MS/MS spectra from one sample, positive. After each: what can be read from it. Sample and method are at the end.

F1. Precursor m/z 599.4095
- Major (above 10% of base peak): 599.4086 [precursor] / 167.1067 [C10H15O2+] / 221.1535 [C14H21O2+] / 233.1535 [C15H21O2+] / 507.3469 [C33H47O4+] / 121.1014 [C9H13+] / 119.0858 [C9H11+] / 107.0859 [C8H11+] / 299.2016 [C20H27O2+] / 165.0912 [C10H13O2+] / 145.1013 [C11H13+] / 581.3981 [C40H53O3+] / 95.0860 [C7H11+] / 181.1223 [C11H17O2+] / 133.1013 [C10H13+] / 157.1012 [C12H13+] / 197.1324 [C15H17+] / 171.1167 [C13H15+] / 109.1015 [C8H13+] / 93.0703 [C7H9+]
- Minor (below 10%): 203.1433 [C14H19O+] / 159.1169 [C12H15+] / 223.1484 [C17H19+] / 209.1325 [C16H17+] / 149.0963 [C10H13O+] / 105.0703 [C8H9+] / 173.1324 [C13H17+] / 125.0963 [C8H13O+]
Ion formula C40H55O4+; adduct and structure open. Likely class: Prenol lipids. tR 488 s.

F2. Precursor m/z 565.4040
- Major (above 10% of base peak): 565.4039 [precursor] / 221.1538 [C14H21O2+] / 119.0858 [C9H11+] / 121.1014 [C9H13+] / 145.1013 [C11H13+] / 133.1013 [C10H13+] / 173.1325 [C13H17+] / 157.1013 [C12H13+] / 171.1170 [C13H15+] / 107.0858 [C8H11+] / 95.0860 [C7H11+] / 109.1015 [C8H13+] / 209.1326 [C16H17+] / 199.1482 [C15H19+] / 167.1068 [C10H15O2+] / 197.1324 [C15H17+] / 165.0911 [C10H13O2+] / 93.0704 [C7H9+] / 105.0702 [C8H9+] / 135.1169 [C10H15+] / 159.1166 [C12H15+] / 185.1326 [C14H17+] / 183.1167 [C14H15+] / 181.1224 [C11H17O2+] / 143.0857 [C11H11+] / 147.1169 [C11H15+] / 81.0705 [C6H9+] / 195.1172 [C15H15+]
Ion formula C40H53O2+; adduct and structure open. Likely class: Prenol lipids. tR 489 s.

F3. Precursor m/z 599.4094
- Major (above 10% of base peak): 599.4088 [precursor] / 221.1535 [C14H21O2+] / 507.3473 [C33H47O4+] / 233.1535 [C15H21O2+] / 167.1066 [C10H15O2+] / 121.1014 [C9H13+] / 165.0910 [C10H13O2+]
- Minor (below 10%): 203.1430 [C14H19O+] / 157.1012 [C12H13+] / 119.0858 [C9H11+] / 299.2016 [C20H27O2+] / 107.0858 [C8H11+] / 145.1012 [C11H13+] / 181.1224 [C11H17O2+] / 171.1167 [C13H15+] / 133.1013 [C10H13+] / 159.1168 [C12H15+] / 281.1899 [C20H25O+] / 95.0859 [C7H11+] / 581.3978 [C40H53O3+] / 197.1326 [C15H17+] / 151.0755 [C9H11O2+] / 209.1324 [C16H17+] / 109.1014 [C8H13+] / 143.0855 [C11H11+] / 207.1378 [C13H19O2+] / 93.0704 [C7H9+] / 183.1167 [C14H15+]
Ion formula C40H55O4+; adduct and structure open. Likely class: Prenol lipids. tR 489 s.

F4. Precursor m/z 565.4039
- Major (above 10% of base peak): 565.4037 [precursor] / 221.1531 [C14H21O2+] / 121.1014 [C9H13+] / 119.0857 [C9H11+] / 145.1012 [C11H13+] / 157.1013 [C12H13+] / 173.1325 [C13H17+] / 133.1012 [C10H13+] / 171.1169 [C13H15+] / 107.0859 [C8H11+] / 209.1328 [C16H17+] / 165.0909 [C10H13O2+] / 95.0860 [C7H11+] / 93.0704 [C7H9+] / 105.0701 [C8H9+] / 199.1481 [C15H19+] / 159.1169 [C12H15+] / 109.1015 [C8H13+] / 185.1324 [C14H17+] / 473.3410 [C33H45O2+] / 135.1168 [C10H15+] / 197.1325 [C15H17+] / 143.0856 [C11H11+] / 181.1220 [C11H17O2+] / 265.1949 [C20H25+] / 147.1169 [C11H15+] / 223.1482 [C17H19+] / 183.1167 [C14H15+]
Ion formula C40H53O2+; adduct and structure open. Likely class: Prenol lipids. tR 490 s.

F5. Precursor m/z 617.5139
- Major (above 10% of base peak): 617.5142 [precursor] / 221.1535 [C14H21O2+] / 95.0860 [C7H11+] / 599.5038 [C39H67O4+] / 81.0705 [C6H9+] / 339.2897 [C21H39O3+] / 121.1013 [C9H13+] / 109.1016 [C8H13+] / 145.1012 [C11H13+] / 83.0862 [C6H11+] / 107.0859 [C8H11+] / 261.2213 [C18H29O+] / 167.1068 [C10H15O2+] / 525.4677 [C36H61O2+] / 69.0706 [C5H9+] / 119.0860 [C9H11+] / 93.0704 [C7H9+] / 165.0911 [C10H13O2+] / 67.0550 [C5H7+]
- Minor (below 10%): 133.1012 [C10H13+] / 135.1171 [C10H15+] / 335.2586 [C21H35O3+] / 149.1325 [C11H17+] / 543.4766 [C36H63O3+] / 123.1170 [C9H15+] / 159.1168 [C12H15+] / 181.1223 [C11H17O2+] / 97.1016 [C7H13+]
Best ion formula, uncertain: C39H69O5+. tR 490 s.

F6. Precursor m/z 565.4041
- Major (above 10% of base peak): 565.4036 [precursor] / 221.1538 [C14H21O2+] / 121.1015 [C9H13+] / 119.0858 [C9H11+] / 133.1013 [C10H13+] / 157.1012 [C12H13+] / 145.1012 [C11H13+] / 173.1324 [C13H17+] / 107.0858 [C8H11+] / 171.1167 [C13H15+] / 209.1326 [C16H17+] / 165.0910 [C10H13O2+] / 109.1015 [C8H13+] / 185.1326 [C14H17+] / 159.1167 [C12H15+] / 105.0702 [C8H9+] / 505.3656 / 93.0704 [C7H9+] / 199.1482 [C15H19+] / 95.0860 [C7H11+] / 473.3423 [C33H45O2+] / 197.1324 [C15H17+] / 135.1169 [C10H15+] / 265.1960 [C20H25+] / 181.1223 [C11H17O2+] / 223.1483 [C17H19+] / 81.0704 [C6H9+] / 147.1165 [C11H15+]
Ion formula C40H53O2+; adduct and structure open. Likely class: Prenol lipids. tR 491 s.

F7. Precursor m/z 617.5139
- Major (above 10% of base peak): 617.5150 [precursor] / 95.0860 [C7H11+] / 599.5032 [C39H67O4+] / 221.1535 [C14H21O2+] / 339.2898 [C21H39O3+] / 81.0705 [C6H9+] / 109.1014 [C8H13+] / 121.1014 [C9H13+] / 83.0862 [C6H11+]
- Minor (below 10%): 525.4681 [C36H61O2+] / 67.0550 [C5H7+] / 107.0860 [C8H11+] / 335.2582 [C21H35O3+] / 135.1168 [C10H15+] / 97.1017 [C7H13+] / 261.2209 [C18H29O+] / 69.0706 [C5H9+] / 93.0704 [C7H9+] / 543.4782 [C36H63O3+] / 133.1012 [C10H13+] / 149.1328 [C11H17+] / 137.1326 [C10H17+] / 123.1171 [C9H15+] / 145.1013 [C11H13+] / 119.0859 [C9H11+] / 147.1172 [C11H15+] / 337.2739 [C21H37O3+] / 243.2107 [C18H27+]
Best ion formula, uncertain: C39H69O5+. tR 492 s.

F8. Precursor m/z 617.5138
- Major (above 10% of base peak): 617.5151 [precursor] / 599.5031 [C39H67O4+] / 95.0860 [C7H11+] / 81.0705 [C6H9+] / 339.2896 [C21H39O3+] / 221.1536 [C14H21O2+] / 109.1015 [C8H13+] / 121.1015 [C9H13+] / 83.0861 [C6H11+] / 261.2213 [C18H29O+] / 335.2587 [C21H35O3+] / 123.1170 [C9H15+]
- Minor (below 10%): 525.4671 [C36H61O2+] / 135.1169 [C10H15+] / 107.0859 [C8H11+] / 67.0549 [C5H7+] / 543.4791 [C36H63O3+] / 69.0706 [C5H9+] / 97.1016 [C7H13+] / 93.0704 [C7H9+] / 147.1169 [C11H15+] / 119.0857 [C9H11+] / 337.2733 [C21H37O3+] / 149.1326 [C11H17+] / 145.1014 [C11H13+] / 133.1014 [C10H13+] / 137.1325 [C10H17+] / 163.1479 [C12H19+]
Best ion formula, uncertain: C39H69O5+. tR 493 s.

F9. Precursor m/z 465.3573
- Major (above 10% of base peak): 447.3471 [C28H47O4+] / 419.3521 [C27H47O3+] / 429.3365 [C28H45O3+] / 141.0546 [C7H9O3+] / 57.0707 [C4H9+] / 83.0861 [C6H11+] / 111.1171 [C8H15+] / 71.0862 [C5H11+] / 97.1016 [C7H13+] / 69.0706 [C5H9+] / 139.0390 [C7H7O3+] / 169.0496 [C8H9O4+] / 85.1017 [C6H13+] / 181.0497 [C9H9O4+] / 179.0703 [C10H11O3+] / 153.0547 [C8H9O3+] / 401.3414 [C27H45O2+] / 165.0549 [C9H9O3+] / 205.0860 [C12H13O3+] / 95.0860 [C7H11+] / 125.1327 [C9H17+]
- Minor (below 10%): 233.1176 [C14H17O3+] / 219.1018 [C13H15O3+] / 81.0705 [C6H9+] / 391.3209 [C25H43O3+] / 137.0598 [C8H9O2+] / 183.0653 [C9H11O4+] / 177.0911 [C11H13O2+]
Ion formula C28H49O5+; adduct and structure open. tR 493 s.

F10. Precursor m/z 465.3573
- Major (above 10% of base peak): 447.3469 [C28H47O4+] / 419.3520 [C27H47O3+] / 429.3365 [C28H45O3+] / 141.0547 [C7H9O3+] / 57.0707 [C4H9+] / 83.0861 [C6H11+] / 97.1016 [C7H13+] / 71.0862 [C5H11+] / 111.1172 [C8H15+] / 69.0706 [C5H9+] / 169.0495 [C8H9O4+] / 85.1017 [C6H13+] / 139.0390 [C7H7O3+] / 181.0497 [C9H9O4+] / 179.0703 [C10H11O3+] / 205.0859 [C12H13O3+] / 153.0548 [C8H9O3+] / 401.3412 [C27H45O2+] / 125.1326 [C9H17+] / 81.0705 [C6H9+] / 165.0547 [C9H9O3+] / 95.0861 [C7H11+]
- Minor (below 10%): 233.1171 [C14H17O3+] / 219.1018 [C13H15O3+] / 177.0550 [C10H9O3+] / 391.3197 [C25H43O3+] / 109.1016 [C8H13+] / 465.3616 [precursor]
Ion formula C28H49O5+; adduct and structure open. tR 495 s.

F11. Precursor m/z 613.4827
- Major (above 10% of base peak): 613.4838 [precursor] / 335.2579 [C21H35O3+] / 95.0859 [C7H11+] / 261.2212 [C18H29O+] / 81.0705 [C6H9+] / 109.1015 [C8H13+] / 337.2739 [C21H37O3+] / 259.2056 [C18H27O+] / 135.1167 [C10H15+] / 121.1014 [C9H13+] / 595.4734 [C39H63O4+] / 147.1167 [C11H15+]
- Minor (below 10%): 123.1169 [C9H15+] / 107.0860 [C8H11+] / 333.2433 [C21H33O3+] / 67.0549 [C5H7+] / 161.1326 [C12H17+] / 173.1328 [C13H17+] / 133.1013 [C10H13+] / 93.0703 [C7H9+] / 149.1323 [C11H17+] / 521.4354 [C36H57O2+] / 159.1168 [C12H15+] / 175.1484 [C13H19+] / 119.0858 [C9H11+] / 357.0682 / 145.1013 [C11H13+] / 69.0705 [C5H9+]
Ion formula C39H65O5+; adduct and structure open. Likely class: Glycerolipids. tR 495 s.

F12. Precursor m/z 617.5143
- Major (above 10% of base peak): 617.5147 [precursor] / 221.1536 [C14H21O2+] / 95.0860 [C7H11+] / 81.0705 [C6H9+] / 83.0862 [C6H11+] / 599.5042 [C39H67O4+] / 339.2899 [C21H39O3+] / 109.1016 [C8H13+] / 121.1014 [C9H13+] / 165.0910 [C10H13O2+] / 261.2214 [C18H29O+] / 335.2586 [C21H35O3+] / 135.1169 [C10H15+] / 107.0858 [C8H11+] / 145.1012 [C11H13+]
- Minor (below 10%): 69.0706 [C5H9+] / 67.0550 [C5H7+] / 119.0857 [C9H11+] / 93.0704 [C7H9+] / 133.1012 [C10H13+] / 181.1225 [C11H17O2+] / 123.1170 [C9H15+] / 525.4661 [C36H61O2+] / 543.4813 / 337.2735 [C21H37O3+] / 203.1435 [C14H19O+] / 163.1480 [C12H19+] / 161.1325 [C12H17+]
Best ion formula, uncertain: C39H69O5+. tR 495 s.

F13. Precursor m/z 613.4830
- Major (above 10% of base peak): 613.4834 [precursor] / 335.2581 [C21H35O3+] / 95.0860 [C7H11+] / 81.0705 [C6H9+] / 261.2212 [C18H29O+] / 109.1015 [C8H13+] / 259.2056 [C18H27O+] / 595.4731 [C39H63O4+] / 121.1013 [C9H13+] / 337.2738 [C21H37O3+] / 135.1169 [C10H15+] / 67.0549 [C5H7+]
- Minor (below 10%): 147.1168 [C11H15+] / 159.1169 [C12H15+] / 173.1323 [C13H17+] / 133.1013 [C10H13+] / 149.1326 [C11H17+] / 123.1170 [C9H15+] / 161.1324 [C12H17+] / 107.0858 [C8H11+] / 521.4363 [C36H57O2+] / 333.2420 [C21H33O3+] / 119.0856 [C9H11+] / 93.0704 [C7H9+] / 145.1011 [C11H13+] / 187.1481 [C14H19+] / 69.0706 [C5H9+] / 175.1479 [C13H19+]
Ion formula C39H65O5+; adduct and structure open. Likely class: Glycerolipids. tR 496 s.

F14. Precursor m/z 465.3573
- Major (above 10% of base peak): 447.3472 [C28H47O4+] / 419.3522 [C27H47O3+] / 429.3367 [C28H45O3+] / 57.0707 [C4H9+] / 141.0547 [C7H9O3+] / 71.0862 [C5H11+] / 97.1017 [C7H13+] / 83.0861 [C6H11+] / 111.1172 [C8H15+] / 169.0495 [C8H9O4+] / 69.0706 [C5H9+] / 139.0391 [C7H7O3+] / 85.1017 [C6H13+] / 181.0496 [C9H9O4+] / 179.0703 [C10H11O3+] / 401.3414 [C27H45O2+] / 153.0548 [C8H9O3+] / 205.0862 [C12H13O3+] / 95.0860 [C7H11+] / 165.0546 [C9H9O3+] / 125.1327 [C9H17+]
- Minor (below 10%): 233.1174 [C14H17O3+] / 219.1016 [C13H15O3+] / 81.0705 [C6H9+] / 391.3210 [C25H43O3+] / 373.3120 [C25H41O2+] / 109.1013 [C8H13+] / 465.3556 [precursor]
Ion formula C28H49O5+; adduct and structure open. tR 496 s.

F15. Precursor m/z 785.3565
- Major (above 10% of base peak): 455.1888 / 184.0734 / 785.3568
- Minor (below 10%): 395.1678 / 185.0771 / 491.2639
No confident match or formula. tR 497 s.

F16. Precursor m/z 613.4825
- Major (above 10% of base peak): 613.4842 [precursor] / 335.2579 [C21H35O3+] / 95.0860 [C7H11+] / 81.0705 [C6H9+] / 109.1015 [C8H13+] / 261.2215 [C18H29O+] / 259.2057 [C18H27O+] / 121.1014 [C9H13+] / 135.1170 [C10H15+] / 337.2739 [C21H37O3+] / 67.0549 [C5H7+] / 595.4748 [C39H63O4+] / 123.1170 [C9H15+] / 161.1323 [C12H17+] / 93.0703 [C7H9+] / 147.1169 [C11H15+] / 159.1168 [C12H15+] / 107.0859 [C8H11+] / 133.1014 [C10H13+] / 149.1326 [C11H17+]
- Minor (below 10%): 173.1326 [C13H17+] / 521.4351 [C36H57O2+] / 333.2424 [C21H33O3+] / 119.0858 [C9H11+] / 145.1010 [C11H13+] / 357.0683 / 163.1483 [C12H19+] / 175.1479 [C13H19+]
Ion formula C39H65O5+; adduct and structure open. Likely class: Glycerolipids. tR 498 s.

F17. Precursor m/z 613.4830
- Major (above 10% of base peak): 613.4847 [precursor] / 335.2584 [C21H35O3+] / 95.0860 [C7H11+] / 81.0704 [C6H9+] / 109.1015 [C8H13+] / 261.2216 [C18H29O+] / 337.2736 [C21H37O3+] / 121.1013 [C9H13+] / 595.4750 [C39H63O4+] / 259.2058 [C18H27O+] / 135.1168 [C10H15+] / 67.0550 [C5H7+] / 123.1171 [C9H15+] / 133.1014 [C10H13+] / 147.1167 [C11H15+] / 149.1327 [C11H17+] / 107.0859 [C8H11+]
- Minor (below 10%): 173.1325 [C13H17+] / 357.0681 / 521.4368 [C36H57O2+] / 93.0704 [C7H9+] / 161.1327 [C12H17+] / 159.1168 [C12H15+] / 145.1013 [C11H13+] / 119.0859 [C9H11+] / 333.2424 [C21H33O3+] / 175.1482 [C13H19+] / 83.0861 [C6H11+]
Ion formula C39H65O5+; adduct and structure open. Likely class: Glycerolipids. tR 500 s.

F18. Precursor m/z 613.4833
- Major (above 10% of base peak): 613.4877 [precursor] / 335.2582 [C21H35O3+] / 95.0860 [C7H11+] / 81.0704 [C6H9+] / 358.0674 / 109.1013 [C8H13+] / 357.0677 / 259.2052 [C18H27O+] / 121.1015 [C9H13+] / 356.0725 / 595.4758 / 135.1171 [C10H15+] / 337.2733 [C21H37O3+] / 261.2208 [C18H29O+] / 147.1167 [C11H15+] / 133.1013 [C10H13+] / 145.1012 [C11H13+] / 161.1326 [C12H17+] / 159.1169 [C12H15+] / 123.1171 [C9H15+] / 333.2431 [C21H33O3+] / 67.0550 [C5H7+] / 521.4353 [C36H57O2+] / 107.0859 [C8H11+]
- Minor (below 10%): 91.0577 / 93.0703 [C7H9+] / 149.1328 [C11H17+] / 119.0858 [C9H11+]
Formula C39H64O5 ([M+H]+), rings plus double bonds: 8. No structure assigned. tR 501 s.

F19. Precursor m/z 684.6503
- Major (above 10% of base peak): 666.6396 [C42H84NO4+] / 282.2792 [C18H36NO+] / 359.0284 / 648.6297 [C42H82NO3+] / 300.2900 [C18H38NO2+] / 429.0891 / 264.2684 [C18H34N+] / 684.6467 [precursor] / 355.0698
- Minor (below 10%): 239.0949 / 265.2523 [C18H33O+] / 630.6188 [C42H80NO2+] / 384.3831 [C24H50NO2+] / 299.0619 / 225.0428 / 252.2684 / 167.0555
C42H86NO5+; most likely C42H85NO5 as [M+H]+. No structure assigned. tR 502 s.

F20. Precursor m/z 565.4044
- Major (above 10% of base peak): 565.4034 [precursor] / 221.1537 [C14H21O2+] / 505.3657 / 165.0912 [C10H13O2+] / 121.1016 [C9H13+] / 185.1324 [C14H17+] / 95.0862 [C7H11+] / 385.2886 [C29H37+]
- Minor (below 10%): 109.1017 [C8H13+] / 203.1430 [C14H19O+] / 119.0859 [C9H11+] / 157.1011 [C12H13+] / 107.0861 [C8H11+] / 135.1170 [C10H15+] / 145.1010 [C11H13+] / 485.3426 [C34H45O2+] / 133.1016 [C10H13+] / 213.1645 [C16H21+] / 173.1328 [C13H17+] / 159.1172 [C12H15+] / 93.0702 [C7H9+] / 171.1168 [C13H15+] / 81.0704 [C6H9+] / 277.1952 [C21H25+] / 151.0755 [C9H11O2+] / 209.1326 [C16H17+] / 357.2589 [C27H33+] / 199.1486 [C15H19+]
Ion formula C40H53O2+; adduct and structure open. Likely class: Prenol lipids. tR 503 s.
Possible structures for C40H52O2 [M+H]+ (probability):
- Alloxanthin, CC(C#CC1=C(C)CC(O)CC1(C)C)=CC=CC(C)=CC=CC=C(C)C=CC=C(C)C#CC1=C(C)CC(O)CC1(C)C (0.07)
- CC(C#CC1=C(C)C=CCC1(C)C)=CC=CC(C)=CC=CC=C(C)C=CC=C(C)C=CC12OC(CC1(C)C)CC2(C)O (in silico) (0.03)
- something else (0.90)

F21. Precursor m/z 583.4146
- Major (above 10% of base peak): 583.4147 [precursor] / 221.1536 [C14H21O2+] / 565.4046 [C40H53O2+] / 165.0911 [C10H13O2+] / 121.1014 [C9H13+] / 203.1432 [C14H19O+] / 403.2999 [C29H39O+] / 95.0860 [C7H11+] / 119.0858 [C9H11+] / 151.0754 [C9H11O2+] / 157.1012 [C12H13+] / 171.1170 [C13H15+] / 145.1011 [C11H13+] / 133.1014 [C10H13+]
- Minor (below 10%): 185.1327 [C14H17+] / 93.0703 [C7H9+] / 207.1383 [C13H19O2+] / 197.1323 [C15H17+] / 173.1329 [C13H17+] / 209.1325 [C16H17+] / 107.0860 [C8H11+] / 109.1017 [C8H13+] / 297.2207 [C21H29O+] / 159.1170 [C12H15+] / 183.1168 [C14H15+] / 503.3515 [C34H47O3+] / 135.1169 [C10H15+] / 283.2052 [C20H27O+]
Ion formula C40H55O3+; adduct and structure open. Likely class: Prenol lipids. tR 503 s.

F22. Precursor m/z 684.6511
- Major (above 10% of base peak): 666.6396 [C42H84NO4+] / 282.2792 [C18H36NO+] / 648.6293 [C42H82NO3+] / 359.0284 / 264.2685 [C18H34N+] / 300.2896 [C18H38NO2+] / 429.0885 / 684.6460 [precursor] / 355.0695
- Minor (below 10%): 239.0954 / 265.2524 [C18H33O+] / 384.3838 [C24H50NO2+] / 630.6195 [C42H80NO2+] / 225.0430 / 252.2673 / 299.0616
C42H86NO5+; most likely C42H85NO5 as [M+H]+. No structure assigned. tR 504 s.

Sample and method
Study organism: Viridiplantae
MS platform: Orbitrap Fusion
This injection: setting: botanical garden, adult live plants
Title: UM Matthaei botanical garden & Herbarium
Keywords: Plant peptides
Accession: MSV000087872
